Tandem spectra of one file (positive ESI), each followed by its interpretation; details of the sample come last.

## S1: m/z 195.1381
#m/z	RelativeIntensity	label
195.1380	0.34	C12H19O2+ (precursor)
177.1274	0.31	C12H17O+ (loss of H2O)
163.0754	0.08
159.1170	0.08	C12H15+ (loss of 2 H2O)
153.1273	0.04
153.0911	0.07	C9H13O2+ (loss of C3H6)
149.1326	0.24	C11H17+ (loss of CH2O2)
137.0961	1.00	C9H13O+ (loss of C3H6O)
135.1168	0.13	C10H15+ (loss of C2H4O2)
135.0805	0.17
121.1012	0.84
119.0856	0.20	C9H11+ (loss of C3H8O2)
111.0805	0.14	C7H11O+ (loss of C5H8O)
109.1013	0.12	C8H13+ (loss of C4H6O2)
107.0856	0.18	C8H11+ (loss of C4H8O2)
95.0856	0.04
93.0700	0.17	C7H9+ (loss of C5H10O2)
85.0649	0.10	C5H9O+ (loss of C7H10O)
-> The ion is C12H19O2+. Observed at 6.9 min.

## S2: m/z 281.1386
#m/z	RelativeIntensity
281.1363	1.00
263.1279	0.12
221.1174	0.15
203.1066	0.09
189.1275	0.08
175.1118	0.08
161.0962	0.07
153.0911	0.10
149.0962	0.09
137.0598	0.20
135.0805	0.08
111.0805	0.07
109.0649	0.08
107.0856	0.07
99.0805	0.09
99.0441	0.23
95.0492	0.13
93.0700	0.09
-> Not annotated. Observed at 6.9 min.

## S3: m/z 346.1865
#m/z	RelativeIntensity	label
329.1599	0.20	C16H25O7+ (loss of NH3)
297.1340	0.50	C15H21O6+ (loss of CH7NO)
269.1386	0.29	C14H21O5+ (loss of C2H7NO2)
255.1230	0.29	C13H19O5+ (loss of C3H9NO2)
251.1281	0.22	C14H19O4+ (loss of C2H9NO3)
237.1124	1.00	C13H17O4+ (loss of C3H11NO3)
219.1020	0.43	C13H15O3+ (loss of C3H13NO4)
209.1174	0.31	C12H17O3+ (loss of C4H11NO4)
195.1017	0.30	C11H15O3+ (loss of C5H13NO4)
193.1225	0.32	C12H17O2+ (loss of C4H11NO5)
191.1068	0.45
177.0912	0.22	C11H13O2+ (loss of C5H15NO5)
173.0962	0.24	C12H13O+ (loss of C4H15NO6)
141.0911	0.68	C8H13O2+
125.0598	0.45
109.0649	0.26	C7H9O+
101.0598	0.26	C5H9O2+
81.0701	0.24	C6H9+
-> C16H28NO7+; most likely C16H24O7 as [M+NH4]+. No structure assigned. Observed at 6.9 min.

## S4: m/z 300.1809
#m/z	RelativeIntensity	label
283.1541	0.20	C15H23O5+ (loss of NH3)
265.1439	0.20	C15H21O4+ (loss of H2O + NH3)
247.1332	0.14	C15H19O3+ (loss of 2 H2O + NH3)
229.1227	0.09	C15H17O2+ (loss of H9NO3)
215.1070	0.06	C14H15O2+ (loss of CH11NO3)
212.0612	0.07
205.1225	0.10	C13H17O2+ (loss of C2H9NO3)
187.1119	0.07	C13H15O+ (loss of C2H11NO4)
173.0964	0.06	C12H13O+ (loss of C3H13NO4)
155.1068	1.00	C9H15O2+ (loss of C6H11NO3)
139.0755	0.21	C8H11O2+ (loss of C7H15NO3)
129.0547	0.23	C6H9O3+ (loss of C9H17NO2)
123.0805	0.45
111.0806	0.08	C7H11O+ (loss of C8H15NO4)
105.0700	0.07	C8H9+ (loss of C7H17NO5)
99.0442	0.07	C5H7O2+
95.0856	0.83	C7H11+
81.0701	0.11	C6H9+
-> C15H26NO5+; most likely C15H22O5 as [M+NH4]+. No structure assigned. Observed at 6.9 min.

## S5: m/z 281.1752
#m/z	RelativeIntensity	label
263.1280	0.32
221.1174	0.34	C13H17O3+ (loss of C3H8O)
203.1066	0.30	C13H15O2+ (loss of C3H10O2)
189.1274	0.36	C13H17O+ (loss of C3H8O3)
161.0963	0.24	C11H13O+ (loss of C5H12O3)
153.0911	0.33	C9H13O2+ (loss of C7H12O2)
149.0962	0.31
137.0598	0.32	C8H9O2+ (loss of C8H16O2)
135.0805	0.25
127.0754	0.26	C7H11O2+ (loss of C9H14O2)
125.0961	0.24	C8H13O+ (loss of C8H12O3)
123.0805	0.24
109.0649	0.32	C7H9O+ (loss of C9H16O3)
107.0856	0.27	C8H11+ (loss of C8H14O4)
99.0805	0.53	C6H11O+ (loss of C10H14O3)
99.0441	1.00	C5H7O2+ (loss of C11H18O2)
95.0492	0.28	C6H7O+ (loss of C10H18O3)
93.0699	0.31	C7H9+ (loss of C9H16O4)
-> C16H25O4+; most likely C16H24O4 as [M+H]+. No structure assigned. Observed at 6.9 min.

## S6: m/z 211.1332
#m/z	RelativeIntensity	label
211.1326	0.09	C12H19O3+ (precursor)
193.1223	0.19	C12H17O2+ (loss of H2O)
175.1118	0.13	C12H15O+ (loss of 2 H2O)
165.1275	0.08	C11H17O+ (loss of CH2O2)
151.1118	1.00	C10H15O+ (loss of C2H4O2)
151.0760	0.07	C9H11O2+ (loss of C3H8O)
147.1169	0.28	C11H15+ (loss of CH2O2 + H2O)
137.0597	0.07	C8H9O2+ (loss of C4H10O)
133.1012	0.06
123.1168	0.12	C9H15+ (loss of C3H4O3)
123.0804	0.13
121.1012	0.05
119.0856	0.14	C9H11+ (loss of C3H8O3)
115.0754	0.05	C6H11O2+ (loss of C6H8O)
109.1012	0.06	C8H13+ (loss of C4H6O3)
109.0648	0.09	C7H9O+ (loss of C5H10O2)
107.0856	0.11	C8H11+ (loss of C4H8O3)
81.0701	0.04
-> C12H19O3+; most likely C12H18O3 as [M+H]+. No structure assigned. Observed at 6.9 min.

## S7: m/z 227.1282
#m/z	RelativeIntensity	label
195.1018	0.06	C11H15O3+ (loss of CH4O)
183.1017	1.00	C10H15O3+ (loss of C2H4O)
177.0912	0.20	C11H13O2+ (loss of CH6O2)
167.1068	0.08	C10H15O2+ (loss of C2H4O2)
155.1067	0.11	C9H15O2+ (loss of C3H4O2)
155.0704	0.07	C8H11O3+ (loss of C4H8O)
151.0755	0.50	C9H11O2+ (loss of C3H8O2)
149.0963	0.26
135.0805	0.06
131.0856	0.07	C10H11+ (loss of C2H8O4)
123.0805	0.30
121.1013	0.09
109.0649	0.06	C7H9O+ (loss of C5H10O3)
107.0856	0.08	C8H11+ (loss of C4H8O4)
99.0441	0.10	C5H7O2+ (loss of C7H12O2)
95.0856	0.18	C7H11+ (loss of C5H8O4)
93.0700	0.05	C7H9+ (loss of C5H10O4)
85.0650	0.08	C5H9O+ (loss of C7H10O3)
-> The ion is C12H19O4+. Observed at 6.9 min.

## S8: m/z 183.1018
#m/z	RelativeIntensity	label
183.1020	0.32	C10H15O3+ (precursor)
165.0912	0.36
155.1067	0.14
151.0755	0.99	C9H11O2+ (loss of CH4O)
147.0806	0.13	C10H11O+ (loss of 2 H2O)
137.0962	0.31	C9H13O+ (loss of CH2O2)
125.0598	0.37
123.0805	1.00
119.0857	0.19	C9H11+ (loss of CH2O2 + H2O)
113.9638	0.12
109.1013	0.13	C8H13+ (loss of C2H2O3)
109.0649	0.21	C7H9O+ (loss of C3H6O2)
105.0700	0.13	C8H9+ (loss of C2H6O3)
99.0442	0.15
97.0649	0.16	C6H9O+ (loss of C4H6O2)
95.0856	0.75	C7H11+ (loss of C3H4O3)
93.0700	0.19	C7H9+ (loss of C3H6O3)
81.0701	0.20	C6H9+ (loss of C4H6O3)
-> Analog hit: a known compound | COc1ccc(OC)c(CCN)c1 | [M+H]+ | delta +0.9840 | +O -HN. So [M+H]+ of C10H14O3. The formula is firmer than the structure. Possibly an in-source product of S7. Observed at 6.9 min.

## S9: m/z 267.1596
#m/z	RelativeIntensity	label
267.1600	0.64	C15H23O4+ (precursor)
249.1488	0.67	C15H21O3+ (loss of H2O)
231.1383	0.48	C15H19O2+ (loss of 2 H2O)
209.1174	0.59	C12H17O3+ (loss of C3H6O)
207.1008	0.31	C12H15O3+ (loss of C3H8O)
196.1051	0.42
191.1068	0.55	C12H15O2+ (loss of C3H8O2)
189.1276	0.39	C13H17O+ (loss of C2H6O3)
165.0912	0.31
153.0912	0.31	C9H13O2+ (loss of C6H10O2)
149.0963	0.31
139.0755	0.32	C8H11O2+ (loss of C7H12O2)
123.0805	0.34
121.1013	0.29
109.0649	0.43	C7H9O+ (loss of C8H14O3)
99.0442	1.00	C5H7O2+ (loss of C10H16O2)
95.0492	0.83	C6H7O+ (loss of C9H16O3)
93.0700	0.32	C7H9+ (loss of C8H14O4)
-> The ion is C15H23O4+. Observed at 6.9 min.

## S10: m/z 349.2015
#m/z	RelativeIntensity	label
349.2005	0.89	C20H29O5+ (precursor)
331.1908	0.48	C20H27O4+ (loss of H2O)
313.1801	0.33	C20H25O3+ (loss of 2 H2O)
187.1118	0.37	C13H15O+ (loss of C7H14O4)
183.1019	0.72	C10H15O3+ (loss of C10H14O2)
175.1118	0.31	C12H15O+ (loss of C8H14O4)
165.0912	0.55
149.0962	0.36
145.1013	0.40
135.0805	0.31
125.0598	0.32
123.0805	0.38
119.0856	0.30	C9H11+
109.0649	0.42	C7H9O+
107.0856	0.39	C8H11+
99.0442	1.00	C5H7O2+
93.0700	0.34	C7H9+
85.0650	0.36	C5H9O+
-> The ion is C20H29O5+. Observed at 6.9 min.

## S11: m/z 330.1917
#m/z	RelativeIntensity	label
281.1385	1.00	C15H21O5+ (loss of CH7NO)
263.1280	0.52	C15H19O4+ (loss of CH9NO2)
245.1174	0.20	C15H17O3+ (loss of CH11NO3)
221.1174	0.33	C13H17O3+ (loss of C3H11NO3)
217.1226	0.09	C14H17O2+ (loss of C2H11NO4)
203.1066	0.10	C13H15O2+ (loss of C3H13NO4)
195.1016	0.25	C11H15O3+ (loss of C5H13NO3)
193.1224	0.12	C12H17O2+ (loss of C4H11NO4)
183.1017	0.07	C10H15O3+ (loss of C6H13NO3)
177.0911	0.08	C11H13O2+ (loss of C5H15NO4)
175.1118	0.10	C12H15O+ (loss of C4H13NO5)
167.1068	0.09	C10H15O2+ (loss of C6H13NO4)
149.0962	0.07
139.0754	0.07	C8H11O2+ (loss of C8H17NO4)
137.0598	0.21	C8H9O2+ (loss of C8H19NO4)
125.0597	0.07
99.0441	0.08	C5H7O2+
95.0492	0.11	C6H7O+
-> C16H28NO6+; most likely C16H24O6 as [M+NH4]+. No structure assigned. Observed at 6.9 min.

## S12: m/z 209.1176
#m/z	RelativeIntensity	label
209.1174	0.17	C12H17O3+ (precursor)
191.1067	0.08	C12H15O2+ (loss of H2O)
177.0911	0.42	C11H13O2+ (loss of CH4O)
163.1118	0.06	C11H15O+ (loss of CH2O2)
151.0755	0.70	C9H11O2+ (loss of C3H6O)
149.0963	1.00
145.1013	0.08
135.0805	0.18
131.0856	0.08	C10H11+ (loss of C2H6O3)
123.0805	0.05
121.1012	0.09
121.0649	0.05
118.0580	0.06
117.0547	0.06	C5H9O3+ (loss of C7H8)
109.0649	0.83	C7H9O+ (loss of C5H8O2)
107.0856	0.30	C8H11+ (loss of C4H6O3)
99.0442	0.07	C5H7O2+ (loss of C7H10O)
93.0700	0.07	C7H9+ (loss of C5H8O3)
-> The ion is C12H17O3+. Co-elutes with S9, which gives this ion as a fragment: possibly formed in the source. Observed at 6.9 min.

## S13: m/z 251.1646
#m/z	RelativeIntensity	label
251.1644	0.46	C15H23O3+ (precursor)
233.1537	0.44	C15H21O2+ (loss of H2O)
215.1432	0.27	C15H19O+ (loss of 2 H2O)
191.1431	0.29	C13H19O+ (loss of C2H4O2)
191.1066	0.52	C12H15O2+ (loss of C3H8O)
177.0911	0.30	C11H13O2+ (loss of C4H10O)
175.1119	0.40	C12H15O+ (loss of C3H8O2)
173.1326	0.25	C13H17+ (loss of C2H6O3)
173.0964	0.35	C12H13O+ (loss of C3H10O2)
149.0963	0.31
145.1013	0.28
133.1013	0.31
123.0805	0.33
109.0649	0.38	C7H9O+ (loss of C8H14O2)
107.0856	0.25	C8H11+ (loss of C7H12O3)
105.0700	0.27	C8H9+ (loss of C7H14O3)
99.0442	1.00	C5H7O2+ (loss of C10H16O)
93.0700	0.27	C7H9+ (loss of C8H14O3)
-> The ion is C15H23O3+. Observed at 7.0 min.

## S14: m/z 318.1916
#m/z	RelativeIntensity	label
283.1549	0.33	C15H23O5+ (loss of H2O + NH3)
269.1385	0.28	C14H21O5+ (loss of CH7NO)
251.1281	0.61	C14H19O4+ (loss of CH9NO2)
241.1439	0.18	C13H21O4+ (loss of C2H7NO2)
237.1124	0.27	C13H17O4+ (loss of C2H11NO2)
223.1331	0.17	C13H19O3+ (loss of C2H9NO3)
219.1019	0.28	C13H15O3+ (loss of C2H13NO3)
209.1174	1.00	C12H17O3+ (loss of C3H11NO3)
201.0913	0.17	C13H13O2+ (loss of C2H15NO4)
195.1016	0.24
191.1068	0.32	C12H15O2+ (loss of C3H13NO4)
177.0912	0.23
173.0964	0.25	C12H13O+ (loss of C3H15NO5)
153.0912	0.17	C9H13O2+ (loss of C6H15NO4)
149.0963	0.18
143.0705	0.70	C7H11O3+ (loss of C8H17NO3)
115.0755	0.56	C6H11O2+
99.0442	0.25	C5H7O2+
-> Tentative composition C15H28NO6+. Observed at 7.0 min.

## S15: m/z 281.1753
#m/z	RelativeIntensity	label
281.1732	0.15	C16H25O4+ (precursor)
231.1381	0.13	C15H19O2+ (loss of CH6O2)
203.1066	0.10	C13H15O2+ (loss of C3H10O2)
191.1067	0.13	C12H15O2+ (loss of C4H10O2)
189.1274	0.17	C13H17O+ (loss of C3H8O3)
189.0911	0.13
173.0962	0.16
171.1169	0.15	C13H15+ (loss of C3H10O4)
161.0962	0.11	C11H13O+ (loss of C5H12O3)
153.0911	0.22	C9H13O2+ (loss of C7H12O2)
149.0962	0.12
145.1012	0.13
127.0754	0.29	C7H11O2+ (loss of C9H14O2)
125.0962	0.26	C8H13O+ (loss of C8H12O3)
109.0649	0.15	C7H9O+ (loss of C9H16O3)
99.0805	0.71	C6H11O+ (loss of C10H14O3)
99.0441	1.00	C5H7O2+ (loss of C11H18O2)
93.0700	0.14	C7H9+ (loss of C9H16O4)
-> The ion is C16H25O4+. Observed at 7.0 min.

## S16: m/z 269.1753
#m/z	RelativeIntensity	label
269.1753	0.35	C15H25O4+ (precursor)
251.1644	0.88	C15H23O3+ (loss of H2O)
233.1538	1.00	C15H21O2+ (loss of 2 H2O)
215.1433	0.55	C15H19O+ (loss of 3 H2O)
197.1325	0.58	C15H17+ (loss of H8O4)
191.1431	0.24	C13H19O+ (loss of C2H6O3)
175.1118	0.29	C12H15O+ (loss of C3H10O3)
173.1326	0.46	C13H17+ (loss of C2H8O4)
141.0546	0.57	C7H9O3+ (loss of C8H16O)
139.0753	0.30	C8H11O2+ (loss of C7H14O2)
133.1012	0.29
129.0546	0.41	C6H9O3+ (loss of C9H16O)
123.1168	0.38	C9H15+ (loss of C6H10O4)
111.0805	0.28	C7H11O+ (loss of C8H14O3)
107.0856	0.80	C8H11+ (loss of C7H14O4)
105.0700	0.37	C8H9+ (loss of C7H16O4)
101.0598	0.81	C5H9O2+ (loss of C10H16O2)
95.0856	0.26	C7H11+ (loss of C8H14O4)
-> The ion is C15H25O4+. Observed at 7.0 min.

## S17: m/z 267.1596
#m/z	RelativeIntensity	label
267.1582	0.28	C15H23O4+ (precursor)
249.1487	0.63	C15H21O3+ (loss of H2O)
231.1382	0.83	C15H19O2+ (loss of 2 H2O)
223.1331	0.53	C13H19O3+ (loss of C2H4O)
205.1224	0.71	C13H17O2+ (loss of C2H6O2)
203.0703	0.54
191.1067	0.47	C12H15O2+ (loss of C3H8O2)
189.1274	0.44	C13H17O+ (loss of C2H6O3)
175.0754	0.45
163.1118	0.26	C11H15O+ (loss of C4H8O3)
147.0805	0.35	C10H11O+ (loss of C5H12O3)
135.0805	0.29
125.0598	0.36
123.0804	0.31
109.0649	0.47	C7H9O+ (loss of C8H14O3)
99.0441	1.00	C5H7O2+ (loss of C10H16O2)
95.0492	0.45	C6H7O+ (loss of C9H16O3)
85.0649	0.51	C5H9O+ (loss of C10H14O3)
-> The ion is C15H23O4+. Observed at 7.0 min.

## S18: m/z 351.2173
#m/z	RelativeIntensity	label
351.2161	0.71	C20H31O5+ (precursor)
333.2065	0.77	C20H29O4+ (loss of H2O)
315.1959	0.63	C20H27O3+ (loss of 2 H2O)
183.1020	0.60	C10H15O3+ (loss of C10H16O2)
167.1068	0.51	C10H15O2+ (loss of C10H16O3)
165.0912	0.53
149.0962	0.66
135.0804	0.55
125.0962	0.48	C8H13O+
125.0598	0.52
123.0805	0.62
111.0805	0.62	C7H11O+
109.0649	0.74	C7H9O+
107.0856	0.61	C8H11+
99.0441	1.00	C5H7O2+
95.0492	0.49	C6H7O+
93.0700	0.57	C7H9+
85.0650	0.50	C5H9O+
-> The ion is C20H31O5+. Observed at 7.0 min.

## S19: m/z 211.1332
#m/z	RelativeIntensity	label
211.1328	0.07	C12H19O3+ (precursor)
193.1223	0.16	C12H17O2+ (loss of H2O)
179.0704	0.04
175.1118	0.12	C12H15O+ (loss of 2 H2O)
165.1275	0.08	C11H17O+ (loss of CH2O2)
151.1118	1.00	C10H15O+ (loss of C2H4O2)
151.0763	0.05	C9H11O2+ (loss of C3H8O)
147.1169	0.26	C11H15+ (loss of CH2O2 + H2O)
137.0597	0.04	C8H9O2+ (loss of C4H10O)
133.1012	0.06
123.1168	0.12	C9H15+ (loss of C3H4O3)
123.0804	0.11
121.1012	0.05
119.0856	0.14	C9H11+ (loss of C3H8O3)
115.0754	0.04	C6H11O2+ (loss of C6H8O)
109.1012	0.06	C8H13+ (loss of C4H6O3)
109.0648	0.06	C7H9O+ (loss of C5H10O2)
107.0856	0.09	C8H11+ (loss of C4H8O3)
-> The ion is C12H19O3+. Observed at 7.0 min.

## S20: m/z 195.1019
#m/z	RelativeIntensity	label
195.1019	0.75	C11H15O3+ (precursor)
177.1275	0.16
177.0913	0.17	C11H13O2+ (loss of H2O)
163.0392	0.22
159.1170	0.14
149.0963	0.20
137.0962	0.15	C9H13O+ (loss of C2H2O2)
135.1167	0.11
135.0805	1.00
131.0857	0.12	C10H11+ (loss of CH2O2 + H2O)
121.1013	0.21
121.0649	0.19
119.0856	0.13	C9H11+ (loss of C2H4O3)
107.0856	0.27	C8H11+ (loss of C3H4O3)
101.0235	0.11	C4H5O3+ (loss of C7H10)
99.0442	0.87	C5H7O2+ (loss of C6H8O)
95.0856	0.15	C7H11+ (loss of C4H4O3)
93.0700	0.20	C7H9+ (loss of C4H6O3)
-> The ion is C11H15O3+. Observed at 7.1 min.

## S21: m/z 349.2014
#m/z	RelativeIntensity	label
349.1999	1.00	C20H29O5+ (precursor)
331.1907	0.57	C20H27O4+ (loss of H2O)
313.1800	0.33	C20H25O3+ (loss of 2 H2O)
187.1117	0.31	C13H15O+ (loss of C7H14O4)
183.1018	0.98	C10H15O3+ (loss of C10H14O2)
165.0912	0.63
149.0962	0.36
145.1012	0.34
135.0806	0.29
125.0598	0.31
123.0805	0.39
119.0857	0.28	C9H11+
109.0649	0.46	C7H9O+
107.0856	0.27	C8H11+
99.0441	0.84	C5H7O2+
95.0492	0.28	C6H7O+
93.0699	0.34	C7H9+
85.0650	0.40	C5H9O+
-> The ion is C20H29O5+. Observed at 7.1 min.

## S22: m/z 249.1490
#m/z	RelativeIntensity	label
249.1481	1.00	C15H21O3+ (precursor)
231.1381	0.52	C15H19O2+ (loss of H2O)
191.1068	0.25	C12H15O2+ (loss of C3H6O)
189.1275	0.50	C13H17O+ (loss of C2H4O2)
189.0912	0.40	C12H13O2+ (loss of C3H8O)
175.1119	0.21	C12H15O+ (loss of C3H6O2)
173.0963	0.24	C12H13O+ (loss of C3H8O2)
171.1170	0.30	C13H15+ (loss of C2H6O3)
161.0962	0.25	C11H13O+ (loss of C4H8O2)
147.0806	0.20	C10H11O+ (loss of C5H10O2)
145.1013	0.27
135.0806	0.21
121.0649	0.20
119.0857	0.24	C9H11+ (loss of C6H10O3)
109.0649	0.25	C7H9O+ (loss of C8H12O2)
105.0700	0.19	C8H9+ (loss of C7H12O3)
99.0442	0.29	C5H7O2+ (loss of C10H14O)
95.0492	0.22	C6H7O+ (loss of C9H14O2)
-> The ion is C15H21O3+. Likely class: Prenol lipids. Observed at 7.1 min.

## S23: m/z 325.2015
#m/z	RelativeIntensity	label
275.1645	0.71	C17H23O3+ (loss of CH6O2)
211.1325	0.99	C12H19O3+ (loss of C6H10O2)
193.1224	0.66	C12H17O2+ (loss of C6H12O3)
183.1019	0.81	C10H15O3+ (loss of C8H14O2)
175.1119	0.93	C12H15O+ (loss of C6H14O4)
165.0911	0.60
153.0911	0.52	C9H13O2+ (loss of C9H16O3)
151.0755	0.50	C9H11O2+ (loss of C9H18O3)
135.0805	0.67
133.1013	0.70
127.0754	0.67	C7H11O2+ (loss of C11H18O3)
123.0805	0.80
119.0856	0.50	C9H11+
111.0805	0.57	C7H11O+
109.0649	0.86	C7H9O+
107.0856	0.66	C8H11+
99.0442	1.00	C5H7O2+
93.0700	0.52	C7H9+
-> The ion is C18H29O5+. Observed at 7.1 min.

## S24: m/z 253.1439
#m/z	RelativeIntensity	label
253.1430	0.41	C14H21O4+ (precursor)
235.1330	0.67	C14H19O3+ (loss of H2O)
217.1226	0.52	C14H17O2+ (loss of 2 H2O)
209.1174	1.00	C12H17O3+ (loss of C2H4O)
207.1381	0.41	C13H19O2+ (loss of CH2O2)
193.1224	0.34	C12H17O2+ (loss of C2H4O2)
193.0860	0.40	C11H13O3+ (loss of C3H8O)
189.1275	0.41	C13H17O+ (loss of CH2O2 + H2O)
175.1118	0.61	C12H15O+ (loss of C2H6O3)
161.0962	0.35	C11H13O+ (loss of C3H8O3)
133.1012	0.38
125.0598	0.69
119.0856	0.37	C9H11+ (loss of C5H10O4)
111.0805	0.35	C7H11O+ (loss of C7H10O3)
109.0649	0.43	C7H9O+ (loss of C7H12O3)
99.0442	0.58	C5H7O2+ (loss of C9H14O2)
95.0492	0.40	C6H7O+ (loss of C8H14O3)
85.0650	0.58	C5H9O+ (loss of C9H12O3)
-> The ion is C14H21O4+. Observed at 7.1 min.

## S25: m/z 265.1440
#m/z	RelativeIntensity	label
265.1424	1.00	C15H21O4+ (precursor)
247.1329	0.26	C15H19O3+ (loss of H2O)
205.1224	0.48	C13H17O2+ (loss of C2H4O2)
201.1274	0.14	C14H17O+ (loss of CH2O2 + H2O)
197.1324	0.17
187.1118	0.35	C13H15O+ (loss of C2H6O3)
175.1118	0.17	C12H15O+ (loss of C3H6O3)
173.1326	0.22	C13H17+ (loss of C2H4O4)
163.1118	0.14	C11H15O+ (loss of C4H6O3)
159.1169	0.18	C12H15+ (loss of C3H6O4)
145.1012	0.22
133.1012	0.19
123.0804	0.16
119.0856	0.18	C9H11+ (loss of C6H10O4)
109.0648	0.26	C7H9O+ (loss of C8H12O3)
105.0699	0.23	C8H9+ (loss of C7H12O4)
99.0441	0.42	C5H7O2+ (loss of C10H14O2)
95.0856	0.14	C7H11+ (loss of C8H10O4)
-> The ion is C15H21O4+. Observed at 7.1 min.

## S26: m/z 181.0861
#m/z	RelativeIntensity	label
181.0859	0.37	C10H13O3+ (precursor)
163.0754	0.49	C10H11O2+ (loss of H2O)
139.0753	0.02
135.0804	1.00
121.1011	0.04
121.0648	0.24
117.0699	0.06	C9H9+ (loss of CH2O2 + H2O)
107.0855	0.18	C8H11+ (loss of C2H2O3)
107.0492	0.10	C7H7O+ (loss of C3H6O2)
105.0700	0.03
99.0441	0.40	C5H7O2+ (loss of C5H6O)
95.0492	0.05	C6H7O+ (loss of C4H6O2)
93.0699	0.10	C7H9+ (loss of C3H4O3)
91.0543	0.04	C7H7+ (loss of C3H6O3)
79.0544	0.06	C6H7+ (loss of C4H6O3)
-> The ion is C10H13O3+. Observed at 7.1 min.

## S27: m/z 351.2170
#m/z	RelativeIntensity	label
351.2156	0.52	C20H31O5+ (precursor)
333.2063	0.70	C20H29O4+ (loss of H2O)
315.1958	0.47	C20H27O3+ (loss of 2 H2O)
293.1748	0.51	C17H25O4+ (loss of C3H6O)
291.1208	0.73
209.1169	0.46	C12H17O3+ (loss of C8H14O2)
183.1018	0.84	C10H15O3+ (loss of C10H16O2)
165.0911	0.52
149.0962	0.51
135.0805	0.42
125.0597	0.39
123.0805	0.45
111.0805	0.36	C7H11O+
109.0649	0.62	C7H9O+
107.0856	0.44	C8H11+
101.0598	0.82	C5H9O2+
99.0441	1.00	C5H7O2+
93.0700	0.40	C7H9+
-> The ion is C20H31O5+. Observed at 7.1 min.

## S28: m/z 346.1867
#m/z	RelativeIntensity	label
329.1603	0.29	C16H25O7+ (loss of NH3)
297.1339	0.54	C15H21O6+ (loss of CH7NO)
269.1385	0.35	C14H21O5+ (loss of C2H7NO2)
255.1229	0.40	C13H19O5+ (loss of C3H9NO2)
251.1280	0.47	C14H19O4+ (loss of C2H9NO3)
237.1123	1.00	C13H17O4+ (loss of C3H11NO3)
219.1019	0.54	C13H15O3+ (loss of C3H13NO4)
209.1173	0.41	C12H17O3+ (loss of C4H11NO4)
195.1016	0.39	C11H15O3+ (loss of C5H13NO4)
193.1224	0.30	C12H17O2+ (loss of C4H11NO5)
191.1067	0.55
177.0911	0.32	C11H13O2+ (loss of C5H15NO5)
173.0961	0.27	C12H13O+ (loss of C4H15NO6)
141.0910	0.73	C8H13O2+
125.0598	0.59
109.0649	0.28	C7H9O+
101.0598	0.26	C5H9O2+
81.0701	0.26	C6H9+
-> C16H28NO7+; most likely C16H24O7 as [M+NH4]+. No structure assigned. Observed at 7.2 min.

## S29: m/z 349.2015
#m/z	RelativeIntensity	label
349.2000	1.00	C20H29O5+ (precursor)
331.1908	0.39	C20H27O4+ (loss of H2O)
313.1801	0.19	C20H25O3+ (loss of 2 H2O)
221.1171	0.22	C13H17O3+ (loss of C7H12O2)
183.1019	0.50	C10H15O3+ (loss of C10H14O2)
165.0911	0.37
149.0963	0.22
145.1013	0.22
135.0805	0.18
125.0961	0.18	C8H13O+
125.0598	0.21
123.0805	0.29
119.0857	0.18	C9H11+
109.0649	0.34	C7H9O+
107.0856	0.19	C8H11+
99.0442	0.50	C5H7O2+
93.0700	0.21	C7H9+
85.0650	0.40	C5H9O+
-> The ion is C20H29O5+. Observed at 7.2 min.

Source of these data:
Source given for the study: environmental samples
Mass spectrometer: Q Exactive
Preparation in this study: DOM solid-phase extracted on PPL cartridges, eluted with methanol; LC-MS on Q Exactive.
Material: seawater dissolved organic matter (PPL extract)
Setting: water depth 150 m
Extract: PPL solid-phase extraction, methanol
Study: DOM - Patagonia Fjord
